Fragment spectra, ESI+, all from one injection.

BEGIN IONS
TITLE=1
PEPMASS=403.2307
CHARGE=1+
86.097 3
206.054 2
331.209 79 C15H32NaO6+ (C3H4O2 lost)
332.212 14
403.230 100 C18H36NaO8+ (precursor)
END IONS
Likely formula C18H36O8 ([M+Na]+, ion C18H36NaO8+). Likely class: Carboxylic acids and derivatives. Estimated probability 0.95. tR 3.3 min.
Possible structures for C18H36O8 [M+Na]+ (probability): CCC(C)COCCOCCOCCOCCOCCOCCC(=O)O 0.30; CCCCCOCCOCCOCCOCCOCCOCCC(=O)O 0.30; not listed 0.40

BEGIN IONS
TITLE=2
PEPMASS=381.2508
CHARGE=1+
57.034 2
59.050 100 C3H7O+
60.053 3
85.065 2
86.097 3
103.075 14 C5H11O2+
117.091 7 C6H13O2+
131.070 86 C6H11O3+
132.074 6
177.054 9 C10H9O3+
END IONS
Likely formula C18H36O8 ([M+H]+, ion C18H37O8+). Likely class: Organooxygen compounds. Estimated probability 0.95. tR 3.3 min.
Possible structures for C18H36O8 [M+H]+ (probability): CC(O)COC(C)COC(C)COC(C)COC(C)COC(C)C(=O)O (in silico) 0.18; CC(O)COC(C)COC(C)COC(C)C(=O)OC(C)COC(C)CO 0.05; CC(O)COC(C)COC(C)COC(C)COC(C)COCCC(=O)O 0.03; not listed 0.74

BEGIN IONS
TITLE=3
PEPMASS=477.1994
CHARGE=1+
70.065 11 C4H8N+
72.081 5 C4H10N+
81.070 2 C6H9+
86.096 16 C5H12N+
116.071 5 C5H10NO2+
120.081 9
133.031 2
150.058 3
263.138 2
477.200 100 C25H30N2NaO6+ (precursor)
END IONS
Likely formula C25H30N2O6 ([M+Na]+, ion C25H30N2NaO6+). Likely class: Cinnamic acids and derivatives. Another ion of the same compound would help confirm this. Estimated probability 0.92. tR 3.4 min.

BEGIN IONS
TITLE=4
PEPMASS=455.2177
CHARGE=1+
70.065 9
72.081 4
86.097 13
145.028 18 C9H5O2+
177.055 100 C10H9O3+
178.058 9
229.155 6
279.170 28 C15H23N2O3+
280.172 5
455.218 3 C25H31N2O6+ (precursor)
END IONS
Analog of Diferuloyl putrescine (COc1cc(C=CC(=O)NCCCCNC(=O)C=Cc2ccc(O)c(OC)c2)ccc1O); mass difference +14.0157, +CH2. So [M+H]+ of C25H30N2O6. Treat the relationship as a lead only. tR 3.4 min.

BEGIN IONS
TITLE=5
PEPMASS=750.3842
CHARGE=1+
70.066 34 C4H8N+
86.096 77 C5H12N+
120.081 100
143.118 19 C7H15N2O+
159.092 99 C10H11N2+
235.107 20 C12H15N2O3+
263.103 41
301.154 34 C17H21N2O3+
318.181 43 C17H24N3O3+
320.124 54
END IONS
Likely formula C38H51N7O9 ([M+H]+, ion C38H52N7O9+). Likely class: Polypeptides. Estimated probability 0.95. tR 3.4 min.

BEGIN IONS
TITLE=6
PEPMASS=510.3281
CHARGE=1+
74.060 25
81.070 26 C6H9+
99.080 23 C6H11O+
120.066 100
173.117 26 C9H17O3+
189.112 23 C9H17O4+
195.138 26 C12H19O2+
277.216 58 C18H29O2+
295.224 23
355.081 24
END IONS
Composition C24H48NO10+; not identified further. Estimated probability 0.90. tR 3.5 min.

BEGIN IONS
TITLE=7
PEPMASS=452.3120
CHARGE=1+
86.096 5 C5H12N+
95.060 5 C5H7N2+
107.085 4 C8H11+
110.071 55 C5H8N3+
112.087 6 C5H10N3+
156.077 27 C6H10N3O2+
283.202 4 C15H27N2O3+
406.306 18 C23H40N3O3+ (CH2O2 lost)
407.310 5
452.311 100 C24H42N3O5+ (precursor)
END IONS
Likely formula C24H41N3O5 ([M+H]+, ion C24H42N3O5+). Likely class: Carboxylic acids and derivatives. Estimated probability 0.91. tR 3.5 min.
Possible structures for C24H41N3O5 [M+H]+ (probability): O=C(O)CCCCCCCCCCCCCCCCC(=O)NC(Cc1cnc[nH]1)C(=O)O (in silico) 0.12; O=C(CCCCCCCC1OC1CCCCCCCCO)NC(Cc1cnc[nH]1)C(=O)O (in silico) 0.04; not listed 0.84

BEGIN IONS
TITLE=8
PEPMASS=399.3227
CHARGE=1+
59.050 24 C3H7O+
70.065 45 C4H8N+
71.086 16 C5H11+
72.081 100 C4H10N+
346.274 28 C22H36NO2+ (2 H2O + NH3 lost)
363.301 69 C22H39N2O2+ (2 H2O lost)
364.285 23 C22H38NO3+ (H2O + NH3 lost)
381.311 88 C22H41N2O3+ (H2O lost)
382.316 27
399.320 23 C22H43N2O4+ (precursor)
END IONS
Likely formula C22H42N2O4 ([M+H]+, ion C22H43N2O4+). Estimated probability 0.91. tR 3.5 min.

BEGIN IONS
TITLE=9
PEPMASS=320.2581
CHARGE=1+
58.066 14 C3H8N+
81.070 3 C6H9+
91.054 46 C7H7+
92.058 4
95.086 3 C7H11+
147.044 3 C9H7O2+
228.196 24 C13H26NO2+ (C7H8 lost)
229.199 4
301.152 2
320.258 100 C20H34NO2+ (precursor)
END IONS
Likely formula C20H34NO2 ([M]+, ion C20H34NO2+). Estimated probability 0.92. tR 3.5 min.
Possible structures for C20H34NO2 [M]+ (probability): C[N+](C)(CCCCCCCCCCC(=O)O)Cc1ccccc1 (in silico) 0.21; not listed 0.79

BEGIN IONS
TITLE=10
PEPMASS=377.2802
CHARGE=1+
70.066 27 C4H8N+
72.081 64 C4H10N+
81.070 28 C6H9+
95.085 23 C7H11+
107.085 21 C8H11+
229.122 23
281.099 22
342.243 22 C22H32NO2+ (H2O + NH3 lost)
359.269 44 C22H35N2O2+ (H2O lost)
377.280 100 C22H37N2O3+ (precursor)
END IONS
Best ion formula, uncertain: C22H37N2O3+. Estimated probability 0.72. tR 3.6 min.

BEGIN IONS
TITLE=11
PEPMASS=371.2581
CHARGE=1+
81.070 24 C6H9+
95.086 27 C7H11+
109.065 29 C7H9O+
119.085 24 C9H11+
159.117 25 C12H15+
229.158 31 C16H21O+
335.235 29 C24H31O+ (2 H2O lost)
353.248 69 C24H33O2+ (H2O lost)
354.251 22
371.258 100 C24H35O3+ (precursor)
END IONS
Formula only (level 4): ion C24H35O3+; adduct uncertain. tR 3.6 min.

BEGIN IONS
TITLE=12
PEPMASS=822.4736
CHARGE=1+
70.065 50 C4H8N+
72.081 11 C4H10N+
86.097 77 C5H12N+
120.081 100
136.076 10 C8H10NO+
215.139 57 C10H19N2O3+
233.165 53 C14H21N2O+
261.160 49 C15H21N2O2+
302.171 13
374.242 12
END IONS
Composition C43H64N7O9+; not identified further. Estimated probability 0.92. tR 3.6 min.

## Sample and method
Organism or sample type: Mus musculus
Mass spectrometer: Q Exactive
This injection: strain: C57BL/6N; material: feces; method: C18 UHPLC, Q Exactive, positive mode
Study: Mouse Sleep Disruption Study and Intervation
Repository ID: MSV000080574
